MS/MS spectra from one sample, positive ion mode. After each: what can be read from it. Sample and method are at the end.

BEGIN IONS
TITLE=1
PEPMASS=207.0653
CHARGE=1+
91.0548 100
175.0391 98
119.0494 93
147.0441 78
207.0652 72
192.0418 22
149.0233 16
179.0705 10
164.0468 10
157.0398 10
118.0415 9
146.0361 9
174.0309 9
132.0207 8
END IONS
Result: [M+H-H2O]+, C11H12O5, COc1cc(C=CC(=O)O)cc(OC)c1O, Sinapic acid [level 2]. Collision energy 27.5.
Peak formulas, by exact mass: 91.0548 C7H7+ benzyl/tropylium; 119.0494 C8H7O+; 147.0441 C9H7O2+ coumaroyl acylium; 149.0233 C8H5O3+; 164.0468 C9H8O3+•; 175.0391 C10H7O3+; 179.0705 C10H11O3+; 192.0418 C10H8O4+•; 207.0652 precursor

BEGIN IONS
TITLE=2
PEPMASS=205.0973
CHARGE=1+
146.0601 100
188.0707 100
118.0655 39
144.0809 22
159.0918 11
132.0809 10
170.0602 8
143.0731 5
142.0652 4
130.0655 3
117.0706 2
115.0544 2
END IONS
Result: Putatively Tryptophan (C11H12N2O2, [M+H]+): NC(Cc1c[nH]c2ccccc12)C(=O)O A positional isomer or stereoisomer could give the same spectrum. Collision energy 27.5.
Peak formulas, by exact mass: 115.0544 C9H7+; 117.0706 C9H9+; 118.0655 C8H8N+; 130.0655 C9H8N+ indolylmethyl (quinolinium); 132.0809 C9H10N+; 142.0652 C10H8N+; 144.0809 C10H10N+; 146.0601 C9H8NO+; 159.0918 C10H11N2+ tryptophan immonium; 170.0602 C11H8NO+; 188.0707 C11H10NO2+

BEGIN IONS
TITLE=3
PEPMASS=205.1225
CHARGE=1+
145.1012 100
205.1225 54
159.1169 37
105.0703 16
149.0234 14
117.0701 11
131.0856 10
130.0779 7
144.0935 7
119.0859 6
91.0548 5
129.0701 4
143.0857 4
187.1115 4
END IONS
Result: Ion formula C13H17O2+; adduct and structure open. Collision energy 27.5.
Peak formulas, by exact mass: 91.0548 C7H7+; 105.0703 C8H9+; 117.0701 C9H9+; 119.0859 C9H11+; 129.0701 C10H9+; 131.0856 C10H11+; 145.1012 C11H13+; 159.1169 C12H15+; 205.1225 precursor

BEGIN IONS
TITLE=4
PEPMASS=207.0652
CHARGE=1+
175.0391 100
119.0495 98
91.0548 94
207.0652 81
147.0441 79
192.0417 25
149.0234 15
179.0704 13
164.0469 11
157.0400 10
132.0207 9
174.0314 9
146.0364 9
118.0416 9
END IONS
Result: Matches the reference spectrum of Sinapic acid. Formula C11H12O5, ion [M+H-H2O]+, structure COc1cc(C=CC(=O)O)cc(OC)c1O. Collision energy 27.5.
Peak formulas, by exact mass: 91.0548 C7H7+ benzyl/tropylium; 119.0495 C8H7O+; 147.0441 C9H7O2+ coumaroyl acylium; 149.0234 C8H5O3+; 164.0469 C9H8O3+•; 175.0391 C10H7O3+; 179.0704 C10H11O3+; 192.0417 C10H8O4+•; 207.0652 precursor

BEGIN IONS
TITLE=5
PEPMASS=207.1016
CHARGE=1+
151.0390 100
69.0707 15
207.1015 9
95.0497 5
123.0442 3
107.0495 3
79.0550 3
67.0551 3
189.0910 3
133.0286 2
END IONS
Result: [M+H]+ of C12H14O3. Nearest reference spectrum 4-hydroxy-3-(3-methylbut-2-enyl)benzoic acid, CC(C)=CCc1cc(C(=O)O)ccc1O; the fit is partial, so an isomer is as likely. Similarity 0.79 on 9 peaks. Collision energy 27.5.
Peak formulas, by exact mass: 79.0550 C6H7+; 95.0497 C6H7O+; 107.0495 C7H7O+; 123.0442 C7H7O2+; 133.0286 C8H5O2+; 151.0390 C8H7O3+; 189.0910 C12H13O2+; 207.1015 precursor

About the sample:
Organism listed for the study: Stemona japonica
Acquired on: Q Exactive
Title: Reference metabolome of Stemona japonica, several tissues, redundant spectra removed
